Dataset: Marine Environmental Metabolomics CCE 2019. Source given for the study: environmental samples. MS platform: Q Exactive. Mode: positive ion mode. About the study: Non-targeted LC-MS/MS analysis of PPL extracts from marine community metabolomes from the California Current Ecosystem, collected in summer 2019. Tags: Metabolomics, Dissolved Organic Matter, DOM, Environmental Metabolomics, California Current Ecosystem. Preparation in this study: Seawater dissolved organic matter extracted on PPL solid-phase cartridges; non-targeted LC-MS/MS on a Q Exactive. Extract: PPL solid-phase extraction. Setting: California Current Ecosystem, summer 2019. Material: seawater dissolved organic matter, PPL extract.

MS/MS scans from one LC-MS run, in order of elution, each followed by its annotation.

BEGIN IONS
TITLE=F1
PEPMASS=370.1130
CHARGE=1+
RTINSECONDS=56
86.0969 72 C5H12N+
132.1020 84 C6H14NO2+
306.0956 45 C12H18O9+•
317.1033 42
334.0936 54 C16H16NO7+ (2 H2O lost)
335.0765 56 C16H15O8+ (H2O + NH3 lost)
335.1180 65
352.1042 100 C16H18NO8+ (H2O lost)
353.0899 90
353.1342 66
END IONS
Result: The ion is C16H20NO9+. Another ion of the same compound would help confirm this. Estimated probability 0.95.

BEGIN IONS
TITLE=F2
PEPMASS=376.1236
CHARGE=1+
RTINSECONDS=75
249.0757 40 C13H13O5+
277.0714 61 C14H13O6+ (CH9NO4 lost)
277.1072 41
295.0817 98 C14H15O7+ (CH7NO3 lost)
305.0659 41 C15H13O7+ (H9NO3 lost)
313.0887 42
323.0764 79 C15H15O8+ (2 H2O + NH3 lost)
323.1125 58
341.0871 100 C15H17O9+ (H2O + NH3 lost)
359.0920 41
END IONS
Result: Likely formula C15H18O10 ([M+NH4]+, ion C15H22NO10+). Estimated probability 0.97.

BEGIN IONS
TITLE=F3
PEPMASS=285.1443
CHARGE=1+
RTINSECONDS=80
197.0921 22 C9H13N2O3+ (C4H8O2 lost)
226.1308 11
239.1060 4
241.0819 14 C10H13N2O5+ (C3H8 lost)
245.1131 6 C10H17N2O5+ (C3H4 lost)
267.1010 5
267.1333 5
268.0830 3
270.1212 9 C12H18N2O5+•
285.1450 100 C13H21N2O5+ (precursor)
END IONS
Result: Likely formula C13H20N2O5 ([M+H]+, ion C13H21N2O5+). Class: Carboxylic acids and derivatives. Estimated probability 0.95.
Ranked candidates for C13H20N2O5 [M+H]+: 30% Palythene, CC=CNC1=C(OC)C(=NCC(=O)O)CC(O)(CO)C1; 70% other

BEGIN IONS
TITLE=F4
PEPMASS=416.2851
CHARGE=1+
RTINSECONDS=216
89.0603 100 C4H9O2+
133.0860 89 C6H13O3+
177.1123 29 C8H17O4+
317.1015 12
335.1119 19
353.1225 11
363.1061 18
363.1440 13
371.2276 54 C16H35O9+ (C2H7N lost)
381.1172 23
END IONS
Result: Likely formula C18H38O9 ([M+NH4]+, ion C18H42NO9+). Class: Organooxygen compounds. Estimated probability 0.95.

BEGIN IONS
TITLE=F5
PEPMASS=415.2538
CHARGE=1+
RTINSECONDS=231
87.0446 6 C4H7O2+
89.0602 100 C4H9O2+
133.0860 61 C6H13O3+
177.1122 11 C8H17O4+
END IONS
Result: [M+H]+ of C18H38O10. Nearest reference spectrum Nonaethylene glycol, C(O)COCCOCCOCCOCCOCCOCCOCCOCCO; the fit is partial, so an isomer is as likely.

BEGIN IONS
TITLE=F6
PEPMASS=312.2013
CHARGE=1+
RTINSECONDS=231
87.0446 100 C4H7O2+
89.0602 27 C4H9O2+
103.0758 4 C5H11O2+
131.0704 15 C6H11O3+
133.0860 17 C6H13O3+
175.0966 24
294.1339 5
312.2013 18 C13H30NO7+ (precursor)
END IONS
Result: Likely formula C13H26O7 ([M+NH4]+, ion C13H30NO7+). Class: Organooxygen compounds. Estimated probability 0.95.
Ranked candidates for C13H26O7 [M+NH4]+: 18% COCCOCCOCCOCCOCCOC(C)=O; 7% 2-methoxy-1,4,7,10,13,16-hexaoxacyclooctadecane, COC1COCCOCCOCCOCCOCCO1; 3% COCCOCCOCCOCCOCCOCC=O; 72% other

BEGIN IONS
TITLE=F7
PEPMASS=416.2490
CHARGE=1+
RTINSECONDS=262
87.0446 100 C4H7O2+
89.0602 50 C4H9O2+
131.0704 28 C6H11O3+
133.0860 29 C6H13O3+
175.0967 18 C8H15O4+
317.1389 18
335.1494 18
363.1441 26
381.1172 25
381.1553 23
END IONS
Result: Likely formula C17H34O10 ([M+NH4]+, ion C17H38NO10+). Estimated probability 0.92.
Ranked candidates for C17H34O10 [M+NH4]+: 10% O=C(O)CCOCCOCCOCCOCCOCCOCCOCCO; 6% COC(=O)COCCOCCOCCOCCOCCOCCOCCO; 84% other

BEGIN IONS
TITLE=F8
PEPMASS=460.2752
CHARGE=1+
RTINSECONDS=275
87.0446 27 C4H7O2+
89.0603 43 C4H9O2+
117.0549 100 C5H9O3+
133.0860 32 C6H13O3+
161.0810 11 C7H13O4+
361.1275 10
379.1364 13
407.1323 14
407.1719 10
425.1392 16
END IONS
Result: Likely formula C19H38O11 ([M+NH4]+, ion C19H42NO11+). Class: Carboxylic acids and derivatives. Estimated probability 0.97.
Ranked candidates for C19H38O11 [M+NH4]+: 23% COC(=O)COCCOCCOCCOCCOCCOCCOCCOCCO; 7% O=C(O)CCOCCOCCOCCOCCOCCOCCOCCOCCO; 70% other

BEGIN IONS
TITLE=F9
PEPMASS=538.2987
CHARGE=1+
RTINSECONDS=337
87.0447 10 C4H7O2+
89.0603 100 C4H9O2+
107.0262 89 C4H8ClO+
133.0861 71 C6H13O3+
151.0522 66 C6H12ClO2+
177.1125 19 C8H17O4+
195.0786 37 C8H16ClO3+
439.1711 8
503.1810 12
521.2800 9
END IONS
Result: Likely formula C22H45ClO11 ([M+NH4]+, ion C22H49ClNO11+). Class: Organooxygen compounds. Estimated probability 0.93.
Ranked candidates for C22H45ClO11 [M+NH4]+: 46% OCCOCCOCCOCCOCCOCCOCCOCCOCCOCCOCCCl; 54% other

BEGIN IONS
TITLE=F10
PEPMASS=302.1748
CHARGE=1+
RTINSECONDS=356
107.0495 9 C7H7O+
135.0805 100 C9H11O+
267.1390 12 C18H19O2+ (H2O + NH3 lost)
302.1755 62 C18H24NO3+ (precursor)
END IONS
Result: The ion is C18H24NO3+. Class: Benzene and substituted derivatives. Estimated probability 1.00.

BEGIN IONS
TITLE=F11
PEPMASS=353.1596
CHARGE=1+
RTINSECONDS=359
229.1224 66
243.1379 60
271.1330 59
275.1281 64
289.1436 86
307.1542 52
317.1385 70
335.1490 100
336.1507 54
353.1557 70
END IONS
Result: Unknown.

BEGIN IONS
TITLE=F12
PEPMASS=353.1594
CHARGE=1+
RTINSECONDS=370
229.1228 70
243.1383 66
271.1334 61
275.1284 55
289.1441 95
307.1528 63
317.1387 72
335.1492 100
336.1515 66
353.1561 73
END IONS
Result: Not annotated.

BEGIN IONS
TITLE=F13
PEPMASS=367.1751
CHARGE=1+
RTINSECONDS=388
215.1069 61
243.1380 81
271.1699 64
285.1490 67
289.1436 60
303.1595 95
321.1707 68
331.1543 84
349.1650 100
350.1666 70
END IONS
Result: No confident match or formula.

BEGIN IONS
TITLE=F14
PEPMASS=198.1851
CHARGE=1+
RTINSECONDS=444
81.0707 23 C6H9+
93.0703 36 C7H9+
95.0859 18 C7H11+
97.0652 30 C6H9O+
107.0858 44 C8H11+ (C4H13NO lost)
135.1170 100 C10H15+ (C2H9NO lost)
152.1433 85 C10H18N+ (C2H6O lost)
153.1272 36 C10H17O+ (C2H7N lost)
170.1539 18 C10H20NO+ (C2H4 lost)
180.1381 19
END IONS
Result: Likely formula C12H23NO ([M+H]+, ion C12H24NO+). Estimated probability 0.93.

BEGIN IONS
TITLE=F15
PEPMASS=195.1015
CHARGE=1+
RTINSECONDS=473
107.0859 18 C8H11+ (C3H4O3 lost)
117.0701 13 C9H9+ (C2H6O3 lost)
119.0858 14 C9H11+ (C2H4O3 lost)
121.0650 14 C8H9O+ (C3H6O2 lost)
135.0805 86 C9H11O+ (C2H4O2 lost)
149.0962 100 C10H13O+ (CH2O2 lost)
163.0755 15
167.1065 22 C10H15O2+ (CO lost)
177.0910 90 C11H13O2+ (H2O lost)
195.1016 67 C11H15O3+ (precursor)
END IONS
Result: Level 3: related to the [M+H]+ ion of Terrecyclic Acid, C=C1C(=O)CC2C3CCC(C(=O)O)C12CC3(C)C, with -C4H6 (-54.0470 Da). Formula C11H14O3, [M+H]+. Treat the relationship as a lead only.

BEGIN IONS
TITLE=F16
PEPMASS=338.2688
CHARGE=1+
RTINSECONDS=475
88.0762 3 C4H10NO+
98.0969 18 C6H12N+
114.0916 3 C6H12NO+
116.1072 6 C6H14NO+
156.1384 21 C9H18NO+
174.1489 41 C9H20NO2+
303.1591 4
320.2583 18
321.1697 5
338.2688 100 C20H36NO3+ (precursor)
END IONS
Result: Likely formula C20H35NO3 ([M+H]+, ion C20H36NO3+). Estimated probability 0.85.

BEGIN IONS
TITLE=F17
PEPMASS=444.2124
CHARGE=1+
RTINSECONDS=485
135.0805 6 C9H11O+
147.0805 4 C10H11O+
161.0961 7 C11H13O+
173.0962 21 C12H13O+
234.1125 100 C13H16NO3+
427.1865 26 C23H27N2O6+ (NH3 lost)
END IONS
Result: The ion is C23H30N3O6+. Class: Benzene and substituted derivatives. Estimated probability 1.00.

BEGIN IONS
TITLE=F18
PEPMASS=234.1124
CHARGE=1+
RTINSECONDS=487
100.0398 18 C4H6NO2+
107.0495 16 C7H7O+
135.0806 78 C9H11O+ (C4H5NO2 lost)
145.0649 14 C10H9O+ (C3H7NO2 lost)
145.1012 19 C11H13+ (C2H3NO3 lost)
147.0805 27 C10H11O+ (C3H5NO2 lost)
155.0855 14 C12H11+ (CH5NO3 lost)
161.0961 37 C11H13O+ (C2H3NO2 lost)
173.0962 100 C12H13O+ (CH3NO2 lost)
234.1124 74 C13H16NO3+ (precursor)
END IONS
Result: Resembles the [M+H]+ spectrum of Metaxalone (Cc1cc(C)cc(OCC2CNC(=O)O2)c1, m/z 222.1125); the precursor differs by +C. Formula C13H15NO3, [M+H]+. The scaffold is a hypothesis. Possibly an in-source product of F17.

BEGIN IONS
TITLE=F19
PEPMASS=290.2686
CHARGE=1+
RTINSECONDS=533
81.0705 11 C6H9+
85.0290 6 C4H5O2+
88.0763 5 C4H10NO+
93.0704 14 C7H9+
95.0860 8 C7H11+
97.1017 7 C7H13+
121.1014 23 C9H13+
139.1114 5 C9H15O+
242.2478 39 C15H32NO+ (CH4O2 lost)
290.2690 100 C16H36NO3+ (precursor)
END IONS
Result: The ion is C16H36NO3+. Estimated probability 0.90.

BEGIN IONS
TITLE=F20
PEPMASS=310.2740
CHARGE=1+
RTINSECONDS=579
79.0549 18 C6H7+
81.0705 100 C6H9+
86.0606 51 C4H8NO+
93.0704 18 C7H9+
95.0860 54 C7H11+
105.0703 19 C8H9+
109.1015 33 C8H13+
117.0550 22
121.1014 22 C9H13+
292.2632 55
END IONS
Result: The ion is C19H36NO2+. Estimated probability 1.00.

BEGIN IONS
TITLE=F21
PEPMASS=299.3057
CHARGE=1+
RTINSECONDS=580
79.0548 4 C6H7+
81.0705 7 C6H9+
95.0860 8 C7H11+
109.1014 5 C8H13+
251.2560 8
263.2565 5
268.2634 100 C17H34NO+ (CH5N lost)
281.2668 81
282.2790 13
299.3057 33 C18H39N2O+ (precursor)
END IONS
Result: Likely formula C18H38N2O ([M+H]+, ion C18H39N2O+). Estimated probability 0.96.

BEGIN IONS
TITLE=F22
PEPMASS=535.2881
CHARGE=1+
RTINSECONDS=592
91.0547 10 C7H7+
95.0862 11 C7H11+
107.0858 12 C8H11+
109.0652 12 C7H9O+
109.1018 14 C8H13+
133.1013 9 C10H13+
135.0805 12 C9H11O+
145.1012 13 C11H13+
201.1280 10 C14H17O+
535.2900 100 C27H44NaO9+ (precursor)
END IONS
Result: Likely formula C27H44O9 ([M+Na]+, ion C27H44NaO9+). Another ion of the same compound would help confirm this. Estimated probability 0.90.

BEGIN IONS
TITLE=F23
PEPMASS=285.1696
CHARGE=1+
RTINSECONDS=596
111.0808 37 C7H11O+
151.0754 30 C9H11O2+
167.1068 100 C10H15O2+
169.0861 73 C9H13O3+
179.1431 64 C12H19O+
197.1535 31 C12H21O2+ (C3H4O3 lost)
207.1380 30 C13H19O2+ (C2H6O3 lost)
211.1327 72 C12H19O3+ (C3H6O2 lost)
225.1482 47
267.1586 61
END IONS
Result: Likely formula C15H24O5 ([M+H]+, ion C15H25O5+). Estimated probability 0.91.

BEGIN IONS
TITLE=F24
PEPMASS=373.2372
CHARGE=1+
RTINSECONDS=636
95.0496 51 C6H7O+
109.1016 25 C8H13+
119.0858 25 C9H11+
156.0935 19 C12H12+•
157.1015 18 C12H13+
171.1168 100 C13H15+
173.1325 18 C13H17+
203.1429 27 C14H19O+
204.1510 22 C14H20O+•
281.1900 21 C20H25O+ (C3H8O3 lost)
END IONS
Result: The ion is C23H33O4+. Estimated probability 1.00.

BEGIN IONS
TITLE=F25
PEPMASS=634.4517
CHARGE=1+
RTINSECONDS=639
83.0861 21 C6H11+
89.0603 100 C4H9O2+
111.0807 20 C7H11O+
121.0652 28 C8H9O+
125.0963 19 C8H13O+
133.0860 70 C6H13O3+
184.0733 22 C9H12O4+•
247.2055 22 C17H27O+
291.2321 40 C19H31O2+
429.2485 35
END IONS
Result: The ion is C33H64NO10+. Class: Phenol ethers. Estimated probability 1.00.

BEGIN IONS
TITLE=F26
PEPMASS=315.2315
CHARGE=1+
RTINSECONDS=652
95.0862 20 C7H11+
107.0860 24 C8H11+
123.1174 18 C9H15+
163.1121 18 C11H15O+
203.1071 19 C13H15O2+
203.1435 18 C14H19O+
219.1741 58 C15H23O+ (C6H8O lost)
259.1695 22 C17H23O2+ (C4H8 lost)
283.2063 46 C20H27O+ (CH4O lost)
315.2322 100 C21H31O2+ (precursor)
END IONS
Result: The ion is C21H31O2+. Estimated probability 0.98.

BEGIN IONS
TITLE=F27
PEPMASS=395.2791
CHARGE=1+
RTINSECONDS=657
85.1018 27 C6H13+
89.0603 100
90.0636 24
133.0860 48
134.0896 13
195.1229 58 C8H19O5+
196.1262 29 C15H16+•
209.1173 43 C12H17O3+
237.1124 54 C13H17O4+
378.3297 46
END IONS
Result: Likely formula C23H38O5 ([M+H]+, ion C23H39O5+). Estimated probability 0.90.

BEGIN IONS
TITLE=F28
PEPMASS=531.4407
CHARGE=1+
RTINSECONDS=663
85.1017 78 C6H13+
99.1173 5 C7H15+
105.0009 33
149.0234 100 C8H5O3+
END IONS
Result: The ion is C34H59O4+. Class: Benzene and substituted derivatives. Estimated probability 0.94.

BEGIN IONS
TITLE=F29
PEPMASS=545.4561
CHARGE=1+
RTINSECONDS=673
85.1018 73 C6H13+
99.1174 7 C7H15+
149.0234 100 C8H5O3+
167.0342 5 C8H7O4+
235.1116 4
292.9183 15
END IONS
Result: The ion is C35H61O4+. Class: Benzene and substituted derivatives. Estimated probability 0.93.

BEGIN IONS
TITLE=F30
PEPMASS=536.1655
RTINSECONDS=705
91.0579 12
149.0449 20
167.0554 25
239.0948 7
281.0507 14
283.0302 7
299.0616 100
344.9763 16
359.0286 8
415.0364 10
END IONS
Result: No confident match or formula.

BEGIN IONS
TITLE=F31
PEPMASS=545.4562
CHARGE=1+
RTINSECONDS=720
85.1018 80 C6H13+
99.1172 6 C7H15+
149.0234 100 C8H5O3+
167.0343 7 C8H7O4+
425.3238 9
END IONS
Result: The ion is C35H61O4+. Class: Benzene and substituted derivatives. Estimated probability 0.93.
